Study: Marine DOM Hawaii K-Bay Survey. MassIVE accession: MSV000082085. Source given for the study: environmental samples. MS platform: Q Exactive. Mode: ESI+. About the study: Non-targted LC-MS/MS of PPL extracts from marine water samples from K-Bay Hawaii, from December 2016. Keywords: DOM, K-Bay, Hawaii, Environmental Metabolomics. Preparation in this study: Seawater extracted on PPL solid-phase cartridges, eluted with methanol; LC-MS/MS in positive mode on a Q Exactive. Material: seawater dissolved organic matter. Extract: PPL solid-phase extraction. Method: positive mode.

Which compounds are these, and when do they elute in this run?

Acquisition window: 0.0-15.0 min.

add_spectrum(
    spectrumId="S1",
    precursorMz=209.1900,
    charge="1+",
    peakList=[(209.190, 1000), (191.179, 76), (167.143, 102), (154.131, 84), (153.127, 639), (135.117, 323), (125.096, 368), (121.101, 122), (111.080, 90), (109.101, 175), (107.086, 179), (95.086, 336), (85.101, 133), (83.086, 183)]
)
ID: The ion is C14H25O+. Estimated probability 1.00. RT 9.5 min.
Peak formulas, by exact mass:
- m/z 209.190 precursor
- m/z 191.179 C14H23+ (loss of H2O)
- m/z 167.143 C11H19O+ (loss of C3H6)
- m/z 153.127 C10H17O+ (loss of C4H8)
- m/z 135.117 C10H15+ (loss of C4H10O)
- m/z 125.096 C8H13O+ (loss of C6H12)
- m/z 121.101 C9H13+ (loss of C5H12O)
- m/z 111.080 C7H11O+ (loss of C7H14)
- m/z 109.101 C8H13+
- m/z 107.086 C8H11+
- m/z 95.086 C7H11+
- m/z 85.101 C6H13+
- m/z 83.086 C6H11+
Chance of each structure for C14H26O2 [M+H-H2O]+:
- 2,4,7,9-Tetramethyl-5-decyne-4,7-diol, CC(C)CC(C)(O)C#CC(C)(O)CC(C)C: 0.30
- none of these: 0.70

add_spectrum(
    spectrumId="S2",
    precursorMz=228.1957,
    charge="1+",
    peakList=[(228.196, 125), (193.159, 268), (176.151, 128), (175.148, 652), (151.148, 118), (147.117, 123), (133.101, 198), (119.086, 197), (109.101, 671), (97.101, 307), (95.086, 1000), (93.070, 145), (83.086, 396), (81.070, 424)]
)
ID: The ion is C13H26NO2+. Likely class: Fatty Acyls. Estimated probability 1.00. RT 9.6 min.
Peak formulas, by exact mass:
- m/z 228.196 precursor
- m/z 193.159 C13H21O+ (loss of H2O + NH3)
- m/z 175.148 C13H19+ (loss of 2 H2O + NH3)
- m/z 151.148 C11H19+ (loss of C2H7NO2)
- m/z 147.117 C11H15+ (loss of C2H11NO2)
- m/z 133.101 C10H13+ (loss of C3H13NO2)
- m/z 119.086 C9H11+
- m/z 109.101 C8H13+
- m/z 97.101 C7H13+
- m/z 95.086 C7H11+
- m/z 93.070 C7H9+
- m/z 83.086 C6H11+
- m/z 81.070 C6H9+

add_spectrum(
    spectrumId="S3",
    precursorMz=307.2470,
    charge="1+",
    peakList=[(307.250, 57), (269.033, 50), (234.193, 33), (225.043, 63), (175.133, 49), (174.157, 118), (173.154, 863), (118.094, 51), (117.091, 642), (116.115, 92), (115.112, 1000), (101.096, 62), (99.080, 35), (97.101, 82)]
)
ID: Ion C16H35O5+, likely [M+H]+ of C16H34O5; structure open. Likely class: Organooxygen compounds. Estimated probability 0.96. RT 9.0 min.
Peak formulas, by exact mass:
- m/z 307.250 precursor
- m/z 175.133 C9H19O3+
- m/z 173.154 C10H21O2+
- m/z 117.091 C6H13O2+
- m/z 115.112 C7H15O+
- m/z 101.096 C6H13O+
- m/z 97.101 C7H13+

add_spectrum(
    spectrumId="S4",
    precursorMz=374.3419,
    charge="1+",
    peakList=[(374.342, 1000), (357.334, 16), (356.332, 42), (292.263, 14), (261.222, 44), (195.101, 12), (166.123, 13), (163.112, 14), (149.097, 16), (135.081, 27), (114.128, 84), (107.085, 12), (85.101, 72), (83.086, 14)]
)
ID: Ion C25H44NO+, likely [M+H]+ of C25H43NO; structure open. Estimated probability 0.86. RT 10.0 min.
Peak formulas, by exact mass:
- m/z 374.342 precursor
- m/z 356.332 C25H42N+ (loss of H2O)
- m/z 292.263 C19H34NO+ (loss of C6H10)
- m/z 261.222 C18H29O+
- m/z 166.123 C10H16NO+
- m/z 163.112 C11H15O+
- m/z 149.097 C10H13O+
- m/z 135.081 C9H11O+
- m/z 114.128 C7H16N+
- m/z 107.085 C8H11+
- m/z 85.101 C6H13+
- m/z 83.086 C6H11+

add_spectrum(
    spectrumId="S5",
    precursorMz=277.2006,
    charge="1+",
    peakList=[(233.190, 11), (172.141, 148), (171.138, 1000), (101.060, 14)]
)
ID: Ion C14H29O5+, likely [M+H]+ of C14H28O5; structure open. Estimated probability 1.00. RT 8.6 min.
Peak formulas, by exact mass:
- m/z 171.138 C10H19O2+
Chance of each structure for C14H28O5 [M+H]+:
- 2-[2-(2-hydroxyethoxy)ethoxy]ethyl 2-propylpentanoate, CCCC(CCC)C(=O)OCCOCCOCCO: 0.12
- 2-[2-(2-hydroxyethoxy)ethoxy]ethyl 2-ethylhexanoate, CCCCC(CC)C(=O)OCCOCCOCCO: 0.09
- none of these: 0.79

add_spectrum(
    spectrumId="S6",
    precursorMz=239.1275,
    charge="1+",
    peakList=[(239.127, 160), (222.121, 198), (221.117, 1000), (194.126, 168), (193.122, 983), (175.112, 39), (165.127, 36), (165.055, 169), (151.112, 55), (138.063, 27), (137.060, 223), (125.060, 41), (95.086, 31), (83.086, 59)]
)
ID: Ion C13H19O4+, likely [M+H]+ of C13H18O4; structure open. Estimated probability 0.96. RT 9.9 min.
Peak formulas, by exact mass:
- m/z 239.127 precursor
- m/z 221.117 C13H17O3+ (loss of H2O)
- m/z 193.122 C12H17O2+ (loss of CH2O2)
- m/z 165.055 C9H9O3+ (loss of C4H10O)
- m/z 151.112 C10H15O+ (loss of C3H4O3)
- m/z 137.060 C8H9O2+
- m/z 125.060 C7H9O2+
- m/z 83.086 C6H11+

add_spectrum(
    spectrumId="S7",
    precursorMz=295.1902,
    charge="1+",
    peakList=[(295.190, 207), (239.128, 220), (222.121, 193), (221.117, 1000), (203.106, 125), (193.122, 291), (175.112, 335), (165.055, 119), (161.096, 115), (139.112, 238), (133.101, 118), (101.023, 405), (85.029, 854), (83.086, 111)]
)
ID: Ion C17H27O4+, likely [M+H]+ of C17H26O4; structure open. Estimated probability 0.86. RT 9.6 min.
Peak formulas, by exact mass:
- m/z 295.190 precursor
- m/z 239.128 C13H19O4+ (loss of C4H8)
- m/z 221.117 C13H17O3+ (loss of C4H10O)
- m/z 193.122 C12H17O2+
- m/z 175.112 C12H15O+
- m/z 165.055 C9H9O3+
- m/z 161.096 C11H13O+
- m/z 139.112 C9H15O+
- m/z 133.101 C10H13+
- m/z 101.023 C4H5O3+
- m/z 85.029 C4H5O2+
- m/z 83.086 C6H11+

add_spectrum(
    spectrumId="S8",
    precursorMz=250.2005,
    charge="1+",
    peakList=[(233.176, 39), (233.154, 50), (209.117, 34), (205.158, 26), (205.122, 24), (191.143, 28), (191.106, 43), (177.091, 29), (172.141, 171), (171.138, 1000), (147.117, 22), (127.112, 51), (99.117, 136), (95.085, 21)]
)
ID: Ion C12H28NO4+, likely [M+NH4]+ of C12H24O4; structure open. Estimated probability 1.00. RT 8.5 min.
Peak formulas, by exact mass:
- m/z 171.138 C10H19O2+ (loss of C2H9NO2)
- m/z 127.112 C8H15O+
- m/z 99.117 C7H15+

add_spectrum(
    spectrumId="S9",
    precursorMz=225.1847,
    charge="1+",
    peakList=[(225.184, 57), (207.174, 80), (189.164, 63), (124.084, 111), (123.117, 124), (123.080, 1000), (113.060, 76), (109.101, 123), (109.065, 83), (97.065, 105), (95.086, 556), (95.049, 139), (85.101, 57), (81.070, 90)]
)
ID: The ion is C14H25O2+. Estimated probability 1.00. RT 9.6 min.
Peak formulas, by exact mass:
- m/z 225.184 precursor
- m/z 207.174 C14H23O+ (loss of H2O)
- m/z 189.164 C14H21+ (loss of 2 H2O)
- m/z 123.117 C9H15+
- m/z 123.080 C8H11O+
- m/z 113.060 C6H9O2+
- m/z 109.101 C8H13+
- m/z 109.065 C7H9O+
- m/z 97.065 C6H9O+
- m/z 95.086 C7H11+
- m/z 95.049 C6H7O+
- m/z 85.101 C6H13+
- m/z 81.070 C6H9+

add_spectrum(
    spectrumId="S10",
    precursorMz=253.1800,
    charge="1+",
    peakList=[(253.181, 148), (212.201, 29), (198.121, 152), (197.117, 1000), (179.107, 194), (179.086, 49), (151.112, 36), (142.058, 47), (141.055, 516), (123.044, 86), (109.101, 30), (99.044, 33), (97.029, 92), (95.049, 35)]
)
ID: Ion C15H25O3+, likely [M+H]+ of C15H24O3; structure open. Estimated probability 0.92. RT 9.9 min.
Peak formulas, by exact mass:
- m/z 253.181 precursor
- m/z 197.117 C11H17O3+ (loss of C4H8)
- m/z 179.107 C11H15O2+ (loss of C4H10O)
- m/z 141.055 C7H9O3+
- m/z 123.044 C7H7O2+
- m/z 97.029 C5H5O2+

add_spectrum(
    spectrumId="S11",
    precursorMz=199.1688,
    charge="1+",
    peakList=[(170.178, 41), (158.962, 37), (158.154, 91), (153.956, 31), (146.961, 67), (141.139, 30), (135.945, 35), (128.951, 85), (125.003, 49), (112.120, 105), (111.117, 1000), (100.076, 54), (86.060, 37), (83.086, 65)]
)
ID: The ion is C12H23O2+. Estimated probability 0.97. RT 9.7 min.
Peak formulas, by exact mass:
- m/z 111.117 C8H15+ (loss of C4H8O2)
- m/z 83.086 C6H11+

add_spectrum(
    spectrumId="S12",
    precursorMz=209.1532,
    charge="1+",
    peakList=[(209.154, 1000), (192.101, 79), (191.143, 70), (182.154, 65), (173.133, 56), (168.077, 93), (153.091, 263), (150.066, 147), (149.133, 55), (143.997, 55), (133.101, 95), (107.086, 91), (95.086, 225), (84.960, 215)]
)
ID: The ion is C13H21O2+. Estimated probability 1.00. RT 8.6 min.
Peak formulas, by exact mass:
- m/z 209.154 precursor
- m/z 191.143 C13H19O+ (loss of H2O)
- m/z 173.133 C13H17+ (loss of 2 H2O)
- m/z 153.091 C9H13O2+ (loss of C4H8)
- m/z 149.133 C11H17+ (loss of C2H4O2)
- m/z 133.101 C10H13+ (loss of C3H8O2)
- m/z 107.086 C8H11+
- m/z 95.086 C7H11+
Chance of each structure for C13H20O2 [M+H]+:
- CC(=O)C=CC12OC1(C)CCCC2(C)C: 0.31
- CC1=CC(=O)CC(C)(C)C1C=CC(C)O: 0.04
- none of these: 0.65

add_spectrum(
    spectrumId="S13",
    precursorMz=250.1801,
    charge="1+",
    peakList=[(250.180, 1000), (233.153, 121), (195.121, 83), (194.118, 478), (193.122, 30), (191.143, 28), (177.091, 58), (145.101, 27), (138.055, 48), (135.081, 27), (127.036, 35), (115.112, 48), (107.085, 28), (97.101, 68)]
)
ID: Ion C15H24NO2+, likely [M+H]+ of C15H23NO2; structure open. Estimated probability 0.98. RT 8.8 min.
Peak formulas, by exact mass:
- m/z 250.180 precursor
- m/z 233.153 C15H21O2+ (loss of NH3)
- m/z 194.118 C11H16NO2+ (loss of C4H8)
- m/z 193.122 C12H17O2+ (loss of C3H7N)
- m/z 191.143 C13H19O+ (loss of C2H5NO)
- m/z 177.091 C11H13O2+ (loss of C4H11N)
- m/z 145.101 C11H13+
- m/z 138.055 C7H8NO2+
- m/z 135.081 C9H11O+
- m/z 115.112 C7H15O+
- m/z 107.085 C8H11+
- m/z 97.101 C7H13+

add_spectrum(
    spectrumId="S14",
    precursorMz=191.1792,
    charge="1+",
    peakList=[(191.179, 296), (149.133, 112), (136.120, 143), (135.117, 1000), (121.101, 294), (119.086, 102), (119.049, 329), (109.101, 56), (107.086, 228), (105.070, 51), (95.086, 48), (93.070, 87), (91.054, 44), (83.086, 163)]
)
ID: The ion is C14H23+. Estimated probability 1.00. RT 9.4 min.
Peak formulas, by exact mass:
- m/z 191.179 precursor
- m/z 149.133 C11H17+ (loss of C3H6)
- m/z 135.117 C10H15+ (loss of C4H8)
- m/z 121.101 C9H13+ (loss of C5H10)
- m/z 119.086 C9H11+ (loss of C5H12)
- m/z 109.101 C8H13+ (loss of C6H10)
- m/z 107.086 C8H11+ (loss of C6H12)
- m/z 105.070 C8H9+ (loss of C6H14)
- m/z 95.086 C7H11+ (loss of C7H12)
- m/z 93.070 C7H9+ (loss of C7H14)
- m/z 91.054 C7H7+
- m/z 83.086 C6H11+

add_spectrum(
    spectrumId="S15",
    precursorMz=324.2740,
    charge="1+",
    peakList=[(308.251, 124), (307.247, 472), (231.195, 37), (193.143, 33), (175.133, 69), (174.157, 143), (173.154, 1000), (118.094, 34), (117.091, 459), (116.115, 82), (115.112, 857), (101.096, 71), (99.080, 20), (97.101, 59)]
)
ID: Ion C16H38NO5+, likely [M+NH4]+ of C16H34O5; structure open. Estimated probability 0.98. RT 9.0 min.
Peak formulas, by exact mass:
- m/z 307.247 C16H35O5+ (loss of NH3)
- m/z 175.133 C9H19O3+
- m/z 173.154 C10H21O2+
- m/z 117.091 C6H13O2+
- m/z 115.112 C7H15O+
- m/z 101.096 C6H13O+
- m/z 97.101 C7H13+
Chance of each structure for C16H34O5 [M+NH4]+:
- CCCCOCC(C)OCC(C)OCC(C)OCC(C)O: 0.45
- 3-[3-[3-(3-butoxypropoxy)propoxy]propoxy]propan-1-ol, CCCCOCCCOCCCOCCCOCCCO: 0.16
- 2-[2-[2-(2-butoxypropoxy)propoxy]propoxy]propan-1-ol, CCCCOC(C)COC(C)COC(C)COC(C)CO: 0.04
- none of these: 0.35

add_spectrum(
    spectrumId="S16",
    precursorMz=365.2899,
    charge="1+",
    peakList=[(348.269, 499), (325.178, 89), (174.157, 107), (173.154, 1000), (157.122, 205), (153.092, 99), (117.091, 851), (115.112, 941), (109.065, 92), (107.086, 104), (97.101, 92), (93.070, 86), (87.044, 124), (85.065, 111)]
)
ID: Ion C19H41O6+, likely [M+H]+ of C19H40O6; structure open. Likely class: Organooxygen compounds. Estimated probability 0.97. RT 9.6 min.
Peak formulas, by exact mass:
- m/z 173.154 C10H21O2+
- m/z 157.122 C9H17O2+
- m/z 153.092 C9H13O2+
- m/z 117.091 C6H13O2+
- m/z 115.112 C7H15O+
- m/z 109.065 C7H9O+
- m/z 107.086 C8H11+
- m/z 97.101 C7H13+
- m/z 93.070 C7H9+
- m/z 87.044 C4H7O2+
- m/z 85.065 C5H9O+

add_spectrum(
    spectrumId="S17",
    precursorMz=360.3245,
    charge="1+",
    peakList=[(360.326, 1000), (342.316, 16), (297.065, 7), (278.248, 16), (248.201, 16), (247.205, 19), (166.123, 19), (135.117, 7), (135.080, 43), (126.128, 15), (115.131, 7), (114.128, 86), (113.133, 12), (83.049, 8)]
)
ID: Ion C24H42NO+, likely [M+H]+ of C24H41NO; structure open. Estimated probability 0.85. RT 9.6 min.
Peak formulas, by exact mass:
- m/z 360.326 precursor
- m/z 342.316 C24H40N+ (loss of H2O)
- m/z 278.248 C18H32NO+ (loss of C6H10)
- m/z 248.201 C16H26NO+
- m/z 247.205 C17H27O+
- m/z 166.123 C10H16NO+
- m/z 135.117 C10H15+
- m/z 135.080 C9H11O+
- m/z 126.128 C8H16N+
- m/z 114.128 C7H16N+
- m/z 113.133 C8H17+
- m/z 83.049 C5H7O+

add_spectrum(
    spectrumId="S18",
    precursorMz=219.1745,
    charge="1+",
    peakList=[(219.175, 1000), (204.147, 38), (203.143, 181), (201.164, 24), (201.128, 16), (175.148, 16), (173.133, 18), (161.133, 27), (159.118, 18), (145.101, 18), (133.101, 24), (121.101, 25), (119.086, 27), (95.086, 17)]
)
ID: The ion is C15H23O+. Estimated probability 1.00. RT 9.7 min.
Peak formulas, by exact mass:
- m/z 219.175 precursor
- m/z 203.143 C14H19O+ (loss of CH4)
- m/z 201.164 C15H21+ (loss of H2O)
- m/z 175.148 C13H19+ (loss of C2H4O)
- m/z 173.133 C13H17+ (loss of C2H6O)
- m/z 161.133 C12H17+ (loss of C3H6O)
- m/z 159.118 C12H15+ (loss of C3H8O)
- m/z 145.101 C11H13+ (loss of C4H10O)
- m/z 133.101 C10H13+ (loss of C5H10O)
- m/z 121.101 C9H13+ (loss of C6H10O)
- m/z 119.086 C9H11+
- m/z 95.086 C7H11+

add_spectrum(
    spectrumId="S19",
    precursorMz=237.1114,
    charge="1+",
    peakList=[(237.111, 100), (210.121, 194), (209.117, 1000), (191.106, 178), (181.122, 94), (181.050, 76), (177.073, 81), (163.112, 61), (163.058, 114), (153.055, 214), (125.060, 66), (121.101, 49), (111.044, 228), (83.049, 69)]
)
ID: The ion is C13H17O4+. Estimated probability 0.99. RT 9.2 min.
Peak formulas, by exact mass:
- m/z 237.111 precursor
- m/z 209.117 C12H17O3+ (loss of CO)
- m/z 191.106 C12H15O2+ (loss of CH2O2)
- m/z 181.122 C11H17O2+ (loss of C2O2)
- m/z 181.050 C9H9O4+ (loss of C4H8)
- m/z 163.112 C11H15O+ (loss of C2H2O3)
- m/z 153.055 C8H9O3+ (loss of C5H8O)
- m/z 125.060 C7H9O2+
- m/z 121.101 C9H13+
- m/z 111.044 C6H7O2+
- m/z 83.049 C5H7O+

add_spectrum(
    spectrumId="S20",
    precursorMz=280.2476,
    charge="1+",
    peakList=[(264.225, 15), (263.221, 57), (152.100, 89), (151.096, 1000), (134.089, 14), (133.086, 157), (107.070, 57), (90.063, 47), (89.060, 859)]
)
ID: Ion C14H34NO4+, likely [M+NH4]+ of C14H30O4; structure open. Estimated probability 0.99. RT 9.5 min.
Peak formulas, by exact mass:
- m/z 263.221 C14H31O4+ (loss of NH3)
- m/z 151.096 C6H15O4+
- m/z 107.070 C4H11O3+
Chance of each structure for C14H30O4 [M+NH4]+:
- 2-[2-(2-octoxyethoxy)ethoxy]ethanol, CCCCCCCCOCCOCCOCCO: 0.43
- none of these: 0.57

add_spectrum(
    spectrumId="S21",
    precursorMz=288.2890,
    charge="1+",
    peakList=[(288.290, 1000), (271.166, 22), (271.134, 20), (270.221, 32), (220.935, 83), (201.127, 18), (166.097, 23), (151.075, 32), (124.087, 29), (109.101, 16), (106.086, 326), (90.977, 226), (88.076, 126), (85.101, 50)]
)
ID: The ion is C17H38NO2+. Estimated probability 1.00. RT 8.6 min.
Peak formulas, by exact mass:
- m/z 288.290 precursor
- m/z 109.101 C8H13+
- m/z 85.101 C6H13+

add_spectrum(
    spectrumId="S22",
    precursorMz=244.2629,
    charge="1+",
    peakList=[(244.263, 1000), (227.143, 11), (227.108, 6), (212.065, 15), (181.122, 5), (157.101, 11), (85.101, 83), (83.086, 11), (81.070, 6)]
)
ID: The ion is C15H34NO+. Estimated probability 0.95. RT 8.7 min.
Peak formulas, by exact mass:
- m/z 244.263 precursor
- m/z 85.101 C6H13+
- m/z 83.086 C6H11+
- m/z 81.070 C6H9+

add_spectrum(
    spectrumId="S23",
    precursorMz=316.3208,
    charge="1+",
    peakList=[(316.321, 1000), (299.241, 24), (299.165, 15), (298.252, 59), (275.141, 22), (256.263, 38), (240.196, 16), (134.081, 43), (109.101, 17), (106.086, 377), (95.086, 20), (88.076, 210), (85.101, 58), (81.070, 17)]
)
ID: The ion is C19H42NO2+. Estimated probability 1.00. RT 9.6 min.
Peak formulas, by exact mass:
- m/z 316.321 precursor
- m/z 256.263 C16H34NO+ (loss of C3H8O)
- m/z 109.101 C8H13+
- m/z 95.086 C7H11+
- m/z 85.101 C6H13+
- m/z 81.070 C6H9+

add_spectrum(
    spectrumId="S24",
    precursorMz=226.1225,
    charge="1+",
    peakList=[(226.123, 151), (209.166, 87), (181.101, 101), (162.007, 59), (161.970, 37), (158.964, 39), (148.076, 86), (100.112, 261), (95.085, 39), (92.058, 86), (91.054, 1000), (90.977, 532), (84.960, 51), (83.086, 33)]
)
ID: The ion is C15H16NO+. Estimated probability 1.00. RT 9.0 min.
Peak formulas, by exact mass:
- m/z 226.123 precursor
- m/z 181.101 C14H13+ (loss of CH3NO)
- m/z 148.076 C9H10NO+ (loss of C6H6)
- m/z 91.054 C7H7+

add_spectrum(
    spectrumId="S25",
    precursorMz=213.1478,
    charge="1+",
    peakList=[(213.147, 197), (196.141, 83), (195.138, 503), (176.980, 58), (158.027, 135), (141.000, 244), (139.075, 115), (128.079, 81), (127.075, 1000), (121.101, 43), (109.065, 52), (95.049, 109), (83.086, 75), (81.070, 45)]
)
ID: The ion is C12H21O3+. Estimated probability 1.00. RT 8.7 min.
Peak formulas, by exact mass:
- m/z 213.147 precursor
- m/z 195.138 C12H19O2+ (loss of H2O)
- m/z 139.075 C8H11O2+ (loss of C4H10O)
- m/z 127.075 C7H11O2+ (loss of C5H10O)
- m/z 121.101 C9H13+ (loss of C3H8O3)
- m/z 109.065 C7H9O+
- m/z 95.049 C6H7O+
- m/z 83.086 C6H11+
- m/z 81.070 C6H9+

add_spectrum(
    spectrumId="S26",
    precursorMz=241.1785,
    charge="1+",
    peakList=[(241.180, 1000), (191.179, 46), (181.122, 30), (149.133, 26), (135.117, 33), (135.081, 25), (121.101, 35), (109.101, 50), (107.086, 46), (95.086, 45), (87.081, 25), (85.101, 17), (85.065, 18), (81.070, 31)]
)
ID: The ion is C14H25O3+. Estimated probability 0.91. RT 9.4 min.
Peak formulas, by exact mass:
- m/z 241.180 precursor
- m/z 181.122 C11H17O2+ (loss of C3H8O)
- m/z 149.133 C11H17+ (loss of C3H8O3)
- m/z 135.117 C10H15+
- m/z 121.101 C9H13+
- m/z 109.101 C8H13+
- m/z 107.086 C8H11+
- m/z 95.086 C7H11+
- m/z 87.081 C5H11O+
- m/z 85.101 C6H13+
- m/z 85.065 C5H9O+
- m/z 81.070 C6H9+
